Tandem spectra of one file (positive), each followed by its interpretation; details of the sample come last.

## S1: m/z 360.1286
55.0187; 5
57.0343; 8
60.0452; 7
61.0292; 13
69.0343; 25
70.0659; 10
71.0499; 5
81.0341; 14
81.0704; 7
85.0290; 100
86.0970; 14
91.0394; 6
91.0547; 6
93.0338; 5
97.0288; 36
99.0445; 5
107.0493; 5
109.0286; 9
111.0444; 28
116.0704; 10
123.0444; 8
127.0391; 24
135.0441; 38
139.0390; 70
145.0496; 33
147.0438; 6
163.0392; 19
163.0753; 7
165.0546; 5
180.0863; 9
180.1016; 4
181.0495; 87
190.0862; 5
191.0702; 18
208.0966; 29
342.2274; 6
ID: Ion formula C15H22NO9+; adduct and structure open. Estimated probability 1.00. CE 27.5.
Fragment ions: 55.0187 C3H3O+ | 57.0343 C3H5O+ | 61.0292 C2H5O2+ | 69.0343 C4H5O+ | 71.0499 C4H7O+ | 81.0341 C5H5O+ | 81.0704 C6H9+ | 85.0290 C4H5O2+ | 91.0394 C3H7O3+ | 91.0547 C7H7+ | 93.0338 C6H5O+ | 97.0288 C5H5O2+ | 99.0445 C5H7O2+ | 107.0493 C7H7O+ | 109.0286 C6H5O2+ | 111.0444 C6H7O2+ | 123.0444 C7H7O2+ | 127.0391 C6H7O3+ | 135.0441 C8H7O2+ | 139.0390 C7H7O3+ | 145.0496 C6H9O4+ | 147.0438 C9H7O2+ | 163.0392 C9H7O3+ | 163.0753 C10H11O2+ | 165.0546 C9H9O3+ | 180.0863 C6H14NO5+ | 180.1016 C10H14NO2+ | 181.0495 C9H9O4+ | 190.0862 C11H12NO2+ | 191.0702 C11H11O3+ | 208.0966 C11H14NO3+

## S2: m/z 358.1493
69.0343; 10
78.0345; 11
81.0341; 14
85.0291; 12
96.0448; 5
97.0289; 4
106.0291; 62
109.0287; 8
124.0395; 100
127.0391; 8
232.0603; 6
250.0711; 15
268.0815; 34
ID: Ion C16H24NO8+, likely [M+H]+ of C16H23NO8; structure open. Estimated probability 0.98. CE 27.5.
Fragment ions: 69.0343 C4H5O+ | 78.0345 C5H4N+ | 81.0341 C5H5O+ | 85.0291 C4H5O2+ | 96.0448 C5H6NO+ | 97.0289 C5H5O2+ | 106.0291 C6H4NO+ | 109.0287 C6H5O2+ | 124.0395 C6H6NO2+ | 127.0391 C6H7O3+ | 268.0815 C12H14NO6+ (C4H10O2 lost)

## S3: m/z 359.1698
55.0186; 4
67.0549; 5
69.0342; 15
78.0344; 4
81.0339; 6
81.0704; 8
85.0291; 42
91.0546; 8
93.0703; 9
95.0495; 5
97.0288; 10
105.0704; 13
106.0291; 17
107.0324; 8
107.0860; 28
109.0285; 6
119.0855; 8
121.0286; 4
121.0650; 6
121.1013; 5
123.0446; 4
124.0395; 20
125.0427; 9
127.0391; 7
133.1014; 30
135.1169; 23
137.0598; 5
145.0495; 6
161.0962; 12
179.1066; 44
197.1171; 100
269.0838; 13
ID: Ion C17H27O8+, likely [M+H]+ of C17H26O8; structure open. Estimated probability 0.97. CE 27.5.
Chance of each structure for C17H26O8 [M+H]+: CC1(C)CC(OC2OC(CO)C(O)C(O)C2O)CC2(C)OC(=O)C=C12 (38%) | other (62%)
Fragment ions: 55.0186 C3H3O+ | 67.0549 C5H7+ | 69.0342 C4H5O+ | 81.0339 C5H5O+ | 81.0704 C6H9+ | 85.0291 C4H5O2+ | 91.0546 C7H7+ | 93.0703 C7H9+ | 95.0495 C6H7O+ | 97.0288 C5H5O2+ | 105.0704 C8H9+ | 107.0860 C8H11+ | 109.0285 C6H5O2+ | 119.0855 C9H11+ | 121.0286 C7H5O2+ | 121.0650 C8H9O+ | 121.1013 C9H13+ | 123.0446 C7H7O2+ | 127.0391 C6H7O3+ | 133.1014 C10H13+ | 135.1169 C10H15+ | 137.0598 C8H9O2+ | 145.0495 C6H9O4+ | 161.0962 C11H13O+ | 179.1066 C11H15O2+ | 197.1171 C11H17O3+

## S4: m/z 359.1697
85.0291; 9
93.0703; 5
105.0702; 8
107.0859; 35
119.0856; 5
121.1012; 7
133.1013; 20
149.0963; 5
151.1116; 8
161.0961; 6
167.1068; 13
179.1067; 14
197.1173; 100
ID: Ion C17H27O8+, likely [M+H]+ of C17H26O8; structure open. Estimated probability 0.98. CE 27.5.
Fragment ions: 85.0291 C4H5O2+ | 93.0703 C7H9+ | 105.0702 C8H9+ | 107.0859 C8H11+ | 119.0856 C9H11+ | 121.1012 C9H13+ | 133.1013 C10H13+ | 149.0963 C10H13O+ | 151.1116 C10H15O+ | 161.0961 C11H13O+ | 167.1068 C10H15O2+ | 179.1067 C11H15O2+ | 197.1173 C11H17O3+

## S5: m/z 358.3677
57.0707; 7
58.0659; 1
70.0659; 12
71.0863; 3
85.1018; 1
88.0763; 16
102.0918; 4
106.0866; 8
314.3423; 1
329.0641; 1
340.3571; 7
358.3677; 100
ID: Ion formula C22H48NO2+; adduct and structure open. Estimated probability 1.00. CE 27.5.
Fragment ions: 57.0707 C4H9+ | 71.0863 C5H11+ | 85.1018 C6H13+ | 314.3423 C20H44NO+ (C2H4O lost) | 340.3571 C22H46NO+ (H2O lost) | 358.3677 precursor

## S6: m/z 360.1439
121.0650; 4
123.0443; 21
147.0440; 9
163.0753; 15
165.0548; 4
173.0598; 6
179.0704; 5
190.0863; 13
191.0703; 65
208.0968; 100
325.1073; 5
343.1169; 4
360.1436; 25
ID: Ion C19H22NO6+, likely [M+H]+ of C19H21NO6; structure open. Estimated probability 0.95. CE 27.5.
Chance of each structure for C19H21NO6 [M+H]+: Oc1ccc(C2Oc3cc(O)c(C4CCCN4)c(O)c3CC2O)cc1O (in silico) (12%) | Oc1ccc(C2Oc3c(c(O)cc(O)c3C3CCCN3)CC2O)cc1O (in silico) (3%) | other (85%)
Fragment ions: 121.0650 C8H9O+ | 123.0443 C7H7O2+ | 147.0440 C9H7O2+ | 163.0753 C10H11O2+ | 165.0548 C9H9O3+ | 173.0598 C11H9O2+ | 179.0704 C10H11O3+ | 190.0863 C11H12NO2+ | 191.0703 C11H11O3+ | 208.0968 C11H14NO3+ | 325.1073 C19H17O5+ (H2O + NH3 lost) | 360.1436 precursor

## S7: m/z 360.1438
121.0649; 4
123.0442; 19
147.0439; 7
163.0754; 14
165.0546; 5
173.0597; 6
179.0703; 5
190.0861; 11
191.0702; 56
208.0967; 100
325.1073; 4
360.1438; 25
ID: Ion C19H22NO6+, likely [M+H]+ of C19H21NO6; structure open. Estimated probability 0.95. CE 27.5.
Chance of each structure for C19H21NO6 [M+H]+: Oc1ccc(C2Oc3cc(O)c(C4CCCN4)c(O)c3CC2O)cc1O (in silico) (12%) | Oc1ccc(C2Oc3c(c(O)cc(O)c3C3CCCN3)CC2O)cc1O (in silico) (3%) | other (85%)
Fragment ions: 121.0649 C8H9O+ | 123.0442 C7H7O2+ | 147.0439 C9H7O2+ | 163.0754 C10H11O2+ | 165.0546 C9H9O3+ | 173.0597 C11H9O2+ | 179.0703 C10H11O3+ | 190.0861 C11H12NO2+ | 191.0702 C11H11O3+ | 208.0967 C11H14NO3+ | 325.1073 C19H17O5+ (H2O + NH3 lost) | 360.1438 precursor

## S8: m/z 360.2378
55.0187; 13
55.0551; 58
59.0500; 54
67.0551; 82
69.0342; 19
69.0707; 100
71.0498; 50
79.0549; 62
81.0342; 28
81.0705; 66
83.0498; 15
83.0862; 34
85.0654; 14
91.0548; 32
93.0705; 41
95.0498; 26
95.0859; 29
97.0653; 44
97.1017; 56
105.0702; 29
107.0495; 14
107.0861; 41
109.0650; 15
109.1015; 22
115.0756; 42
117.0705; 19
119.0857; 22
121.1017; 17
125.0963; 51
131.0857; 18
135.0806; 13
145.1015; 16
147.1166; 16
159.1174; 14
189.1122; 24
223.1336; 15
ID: Ion C18H34NO6+, likely [M+NH4]+ of C18H30O6; structure open. Estimated probability 0.95. CE 27.5.
Fragment ions: 55.0187 C3H3O+ | 55.0551 C4H7+ | 59.0500 C3H7O+ | 67.0551 C5H7+ | 69.0342 C4H5O+ | 69.0707 C5H9+ | 71.0498 C4H7O+ | 79.0549 C6H7+ | 81.0342 C5H5O+ | 81.0705 C6H9+ | 83.0498 C5H7O+ | 83.0862 C6H11+ | 85.0654 C5H9O+ | 91.0548 C7H7+ | 93.0705 C7H9+ | 95.0498 C6H7O+ | 95.0859 C7H11+ | 97.0653 C6H9O+ | 97.1017 C7H13+ | 105.0702 C8H9+ | 107.0495 C7H7O+ | 107.0861 C8H11+ | 109.0650 C7H9O+ | 109.1015 C8H13+ | 115.0756 C6H11O2+ | 117.0705 C9H9+ | 119.0857 C9H11+ | 121.1017 C9H13+ | 125.0963 C8H13O+ | 131.0857 C10H11+ | 135.0806 C9H11O+ | 145.1015 C11H13+ | 147.1166 C11H15+ | 159.1174 C12H15+ | 189.1122 C9H17O4+

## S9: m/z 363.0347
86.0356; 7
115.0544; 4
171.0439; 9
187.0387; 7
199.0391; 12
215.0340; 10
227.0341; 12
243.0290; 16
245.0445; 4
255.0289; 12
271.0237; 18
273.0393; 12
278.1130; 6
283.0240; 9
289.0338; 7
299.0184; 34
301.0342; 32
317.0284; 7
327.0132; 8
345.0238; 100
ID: Ion formula C16H11O10+; adduct and structure open. Estimated probability 1.00. CE 27.5.
Fragment ions: 115.0544 C9H7+ | 171.0439 C11H7O2+ | 187.0387 C11H7O3+ | 199.0391 C12H7O3+ | 215.0340 C12H7O4+ | 227.0341 C13H7O4+ | 243.0290 C13H7O5+ | 245.0445 C13H9O5+ | 273.0393 C14H9O6+ (C2H2O4 lost) | 289.0338 C14H9O7+ (C2H2O3 lost) | 301.0342 C15H9O7+ (CH2O3 lost) | 345.0238 C16H9O9+ (H2O lost)

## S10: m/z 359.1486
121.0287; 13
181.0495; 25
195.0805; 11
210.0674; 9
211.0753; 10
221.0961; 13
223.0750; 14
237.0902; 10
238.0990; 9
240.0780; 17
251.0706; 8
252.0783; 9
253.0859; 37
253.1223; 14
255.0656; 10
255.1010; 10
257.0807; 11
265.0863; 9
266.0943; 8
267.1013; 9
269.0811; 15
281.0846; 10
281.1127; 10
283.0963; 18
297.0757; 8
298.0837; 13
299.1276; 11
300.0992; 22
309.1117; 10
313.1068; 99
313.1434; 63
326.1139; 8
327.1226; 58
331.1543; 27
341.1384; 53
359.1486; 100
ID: Ion C20H23O6+, likely [M+H]+ of C20H22O6; structure open. Estimated probability 1.00. CE 27.5.
Chance of each structure for C20H22O6 [M+H]+: COc1cc(-c2cc3cc(CCCO)cc(OC)c3o2)cc(OC)c1O (44%) | other (56%)
Fragment ions: 121.0287 C7H5O2+ | 181.0495 C9H9O4+ | 195.0805 C14H11O+ | 211.0753 C14H11O2+ | 221.0961 C16H13O+ | 223.0750 C15H11O2+ | 240.0780 C15H12O3+• | 253.0859 C16H13O3+ | 253.1223 C17H17O2+ | 255.0656 C15H11O4+ | 255.1010 C16H15O3+ | 257.0807 C15H13O4+ | 265.0863 C17H13O3+ (C3H10O3 lost) | 267.1013 C17H15O3+ (C3H8O3 lost) | 269.0811 C16H13O4+ (C4H10O2 lost) | 283.0963 C17H15O4+ (C3H8O2 lost) | 297.0757 C17H13O5+ (C3H10O lost) | 298.0837 C17H14O5+• | 299.1276 C18H19O4+ (C2H4O2 lost) | 300.0992 C17H16O5+• | 309.1117 C19H17O4+ (CH6O2 lost) | 313.1068 C18H17O5+ (C2H6O lost) | 313.1434 C19H21O4+ (CH2O2 lost) | 327.1226 C19H19O5+ (CH4O lost) | 331.1543 C19H23O5+ (CO lost) | 341.1384 C20H21O5+ (H2O lost) | 359.1486 precursor

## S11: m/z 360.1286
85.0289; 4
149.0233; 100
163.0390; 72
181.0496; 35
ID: Ion C15H22NO9+, likely [M+NH4]+ of C15H18O9; structure open. Estimated probability 0.99. CE 27.5.
Chance of each structure for C15H18O9 [M+NH4]+: COC(=O)c1ccccc1C(=O)OC1OC(CO)C(O)C(O)C1O (in silico) (15%) | other (85%)
Fragment ions: 85.0289 C4H5O2+ | 149.0233 C8H5O3+ | 163.0390 C9H7O3+ | 181.0496 C9H9O4+

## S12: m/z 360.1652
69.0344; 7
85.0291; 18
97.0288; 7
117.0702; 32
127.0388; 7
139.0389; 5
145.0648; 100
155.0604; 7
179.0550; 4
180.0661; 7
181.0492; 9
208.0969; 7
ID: Ion C16H26NO8+, likely [M+NH4]+ of C16H22O8; structure open. Estimated probability 0.98. CE 27.5.
Chance of each structure for C16H22O8 [M+NH4]+: OCC1OC(OC2c3ccccc3C(O)CC2O)C(O)C(O)C1O (11%) | other (89%)
Fragment ions: 69.0344 C4H5O+ | 85.0291 C4H5O2+ | 97.0288 C5H5O2+ | 117.0702 C9H9+ | 127.0388 C6H7O3+ | 139.0389 C7H7O3+ | 145.0648 C10H9O+ | 179.0550 C6H11O6+ | 180.0661 C9H10NO3+ | 181.0492 C9H9O4+ | 208.0969 C11H14NO3+

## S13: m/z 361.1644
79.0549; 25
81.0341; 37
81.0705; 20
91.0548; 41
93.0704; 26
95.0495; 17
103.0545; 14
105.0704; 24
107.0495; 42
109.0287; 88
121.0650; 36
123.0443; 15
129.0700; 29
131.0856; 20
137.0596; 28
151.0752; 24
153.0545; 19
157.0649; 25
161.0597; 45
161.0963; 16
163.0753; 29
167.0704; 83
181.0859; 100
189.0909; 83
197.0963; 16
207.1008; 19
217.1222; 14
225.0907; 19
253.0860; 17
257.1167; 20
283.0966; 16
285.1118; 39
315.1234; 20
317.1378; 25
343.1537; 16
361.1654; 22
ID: Ion formula C20H25O6+; adduct and structure open. Estimated probability 1.00. CE 27.5.
Fragment ions: 79.0549 C6H7+ | 81.0341 C5H5O+ | 81.0705 C6H9+ | 91.0548 C7H7+ | 93.0704 C7H9+ | 95.0495 C6H7O+ | 103.0545 C8H7+ | 105.0704 C8H9+ | 107.0495 C7H7O+ | 109.0287 C6H5O2+ | 121.0650 C8H9O+ | 123.0443 C7H7O2+ | 129.0700 C10H9+ | 131.0856 C10H11+ | 137.0596 C8H9O2+ | 151.0752 C9H11O2+ | 153.0545 C8H9O3+ | 157.0649 C11H9O+ | 161.0597 C10H9O2+ | 161.0963 C11H13O+ | 163.0753 C10H11O2+ | 167.0704 C9H11O3+ | 181.0859 C10H13O3+ | 189.0909 C12H13O2+ | 197.0963 C14H13O+ | 207.1008 C12H15O3+ | 217.1222 C14H17O2+ | 225.0907 C15H13O2+ | 257.1167 C16H17O3+ | 283.0966 C17H15O4+ (C3H10O2 lost) | 285.1118 C17H17O4+ (C3H8O2 lost) | 315.1234 C18H19O5+ (C2H6O lost) | 317.1378 C18H21O5+ (C2H4O lost) | 343.1537 C20H23O5+ (H2O lost) | 361.1654 precursor

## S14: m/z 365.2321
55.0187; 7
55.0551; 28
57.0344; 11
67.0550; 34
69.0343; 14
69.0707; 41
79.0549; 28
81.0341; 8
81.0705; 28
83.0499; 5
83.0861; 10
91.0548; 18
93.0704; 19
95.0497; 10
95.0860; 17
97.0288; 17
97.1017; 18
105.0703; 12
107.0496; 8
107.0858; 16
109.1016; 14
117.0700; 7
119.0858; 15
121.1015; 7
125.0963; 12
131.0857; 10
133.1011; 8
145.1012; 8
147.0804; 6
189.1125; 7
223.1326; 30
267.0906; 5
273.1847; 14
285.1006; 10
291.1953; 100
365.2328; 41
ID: Ion formula C21H33O5+; adduct and structure open. Estimated probability 0.99. CE 27.5.
Fragment ions: 55.0187 C3H3O+ | 55.0551 C4H7+ | 57.0344 C3H5O+ | 67.0550 C5H7+ | 69.0343 C4H5O+ | 69.0707 C5H9+ | 79.0549 C6H7+ | 81.0341 C5H5O+ | 81.0705 C6H9+ | 83.0499 C5H7O+ | 83.0861 C6H11+ | 91.0548 C7H7+ | 93.0704 C7H9+ | 95.0497 C6H7O+ | 95.0860 C7H11+ | 97.0288 C5H5O2+ | 97.1017 C7H13+ | 105.0703 C8H9+ | 107.0496 C7H7O+ | 107.0858 C8H11+ | 109.1016 C8H13+ | 117.0700 C9H9+ | 119.0858 C9H11+ | 121.1015 C9H13+ | 125.0963 C8H13O+ | 131.0857 C10H11+ | 133.1011 C10H13+ | 145.1012 C11H13+ | 147.0804 C10H11O+ | 189.1125 C9H17O4+ | 223.1326 C13H19O3+ | 273.1847 C18H25O2+ (C3H8O3 lost) | 291.1953 C18H27O3+ (C3H6O2 lost) | 365.2328 precursor

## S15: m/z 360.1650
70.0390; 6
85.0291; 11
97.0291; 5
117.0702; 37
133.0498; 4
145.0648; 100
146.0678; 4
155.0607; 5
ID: Ion C16H26NO8+, likely [M+NH4]+ of C16H22O8; structure open. Estimated probability 0.99. CE 27.5.
Chance of each structure for C16H22O8 [M+NH4]+: OCC1OC(OC2c3ccccc3C(O)CC2O)C(O)C(O)C1O (11%) | other (89%)
Fragment ions: 85.0291 C4H5O2+ | 97.0291 C5H5O2+ | 117.0702 C9H9+ | 133.0498 C5H9O4+ | 145.0648 C10H9O+

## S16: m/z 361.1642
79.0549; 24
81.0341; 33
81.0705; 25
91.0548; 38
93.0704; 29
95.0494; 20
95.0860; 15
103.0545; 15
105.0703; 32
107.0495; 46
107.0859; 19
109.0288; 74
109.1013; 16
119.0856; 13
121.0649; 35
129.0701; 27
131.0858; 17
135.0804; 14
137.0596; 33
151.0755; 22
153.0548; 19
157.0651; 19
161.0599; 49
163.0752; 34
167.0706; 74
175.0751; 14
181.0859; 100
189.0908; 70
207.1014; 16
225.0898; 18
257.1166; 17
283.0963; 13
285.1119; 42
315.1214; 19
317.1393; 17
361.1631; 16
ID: Ion formula C20H25O6+; adduct and structure open. Estimated probability 1.00. CE 27.5.
Fragment ions: 79.0549 C6H7+ | 81.0341 C5H5O+ | 81.0705 C6H9+ | 91.0548 C7H7+ | 93.0704 C7H9+ | 95.0494 C6H7O+ | 95.0860 C7H11+ | 103.0545 C8H7+ | 105.0703 C8H9+ | 107.0495 C7H7O+ | 107.0859 C8H11+ | 109.0288 C6H5O2+ | 109.1013 C8H13+ | 119.0856 C9H11+ | 121.0649 C8H9O+ | 129.0701 C10H9+ | 131.0858 C10H11+ | 135.0804 C9H11O+ | 137.0596 C8H9O2+ | 151.0755 C9H11O2+ | 153.0548 C8H9O3+ | 157.0651 C11H9O+ | 161.0599 C10H9O2+ | 163.0752 C10H11O2+ | 167.0706 C9H11O3+ | 175.0751 C11H11O2+ | 181.0859 C10H13O3+ | 189.0908 C12H13O2+ | 207.1014 C12H15O3+ | 257.1166 C16H17O3+ | 283.0963 C17H15O4+ (C3H10O2 lost) | 285.1119 C17H17O4+ (C3H8O2 lost) | 317.1393 C18H21O5+ (C2H4O lost) | 361.1631 precursor

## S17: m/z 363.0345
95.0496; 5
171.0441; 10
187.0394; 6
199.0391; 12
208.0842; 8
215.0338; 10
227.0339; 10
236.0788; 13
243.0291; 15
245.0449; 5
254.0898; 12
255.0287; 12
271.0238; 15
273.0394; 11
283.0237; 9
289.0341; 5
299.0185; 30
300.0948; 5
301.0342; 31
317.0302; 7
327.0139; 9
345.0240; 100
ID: Ion formula C16H11O10+; adduct and structure open. Estimated probability 1.00. CE 27.5.
Fragment ions: 171.0441 C11H7O2+ | 187.0394 C11H7O3+ | 199.0391 C12H7O3+ | 215.0338 C12H7O4+ | 227.0339 C13H7O4+ | 243.0291 C13H7O5+ | 245.0449 C13H9O5+ | 273.0394 C14H9O6+ (C2H2O4 lost) | 289.0341 C14H9O7+ (C2H2O3 lost) | 301.0342 C15H9O7+ (CH2O3 lost) | 317.0302 C15H9O8+ (CH2O2 lost) | 345.0240 C16H9O9+ (H2O lost)

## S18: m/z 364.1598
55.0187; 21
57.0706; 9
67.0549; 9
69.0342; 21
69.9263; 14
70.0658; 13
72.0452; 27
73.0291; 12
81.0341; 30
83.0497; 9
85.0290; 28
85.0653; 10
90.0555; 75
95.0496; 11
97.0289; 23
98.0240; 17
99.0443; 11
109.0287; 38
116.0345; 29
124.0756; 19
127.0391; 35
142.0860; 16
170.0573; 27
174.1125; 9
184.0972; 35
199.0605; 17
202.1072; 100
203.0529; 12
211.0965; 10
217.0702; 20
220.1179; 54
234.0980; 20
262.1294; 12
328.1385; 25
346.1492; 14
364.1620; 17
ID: Ion formula C15H26NO9+; adduct and structure open. Estimated probability 1.00. CE 27.5.
Fragment ions: 55.0187 C3H3O+ | 57.0706 C4H9+ | 67.0549 C5H7+ | 69.0342 C4H5O+ | 70.0658 C4H8N+ | 72.0452 C3H6NO+ | 73.0291 C3H5O2+ | 81.0341 C5H5O+ | 83.0497 C5H7O+ | 85.0290 C4H5O2+ | 85.0653 C5H9O+ | 90.0555 C3H8NO2+ | 95.0496 C6H7O+ | 97.0289 C5H5O2+ | 98.0240 C4H4NO2+ | 99.0443 C5H7O2+ | 109.0287 C6H5O2+ | 116.0345 C4H6NO3+ | 124.0756 C7H10NO+ | 127.0391 C6H7O3+ | 142.0860 C7H12NO2+ | 170.0573 C8H10O4+• | 174.1125 C8H16NO3+ | 184.0972 C9H14NO3+ | 199.0605 C9H11O5+ | 202.1072 C9H16NO4+ | 211.0965 C11H15O4+ | 217.0702 C9H13O6+ | 220.1179 C9H18NO5+ | 234.0980 C9H16NO6+ | 262.1294 C11H20NO6+ | 328.1385 C15H22NO7+ (2 H2O lost) | 346.1492 C15H24NO8+ (H2O lost) | 364.1620 precursor

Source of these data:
Species named by the depositors: Carya illinoinensis
Mass spectrometer: Q Exactive
Title: Reference metabolome of Carya illinoinensis, several tissues, redundant spectra removed
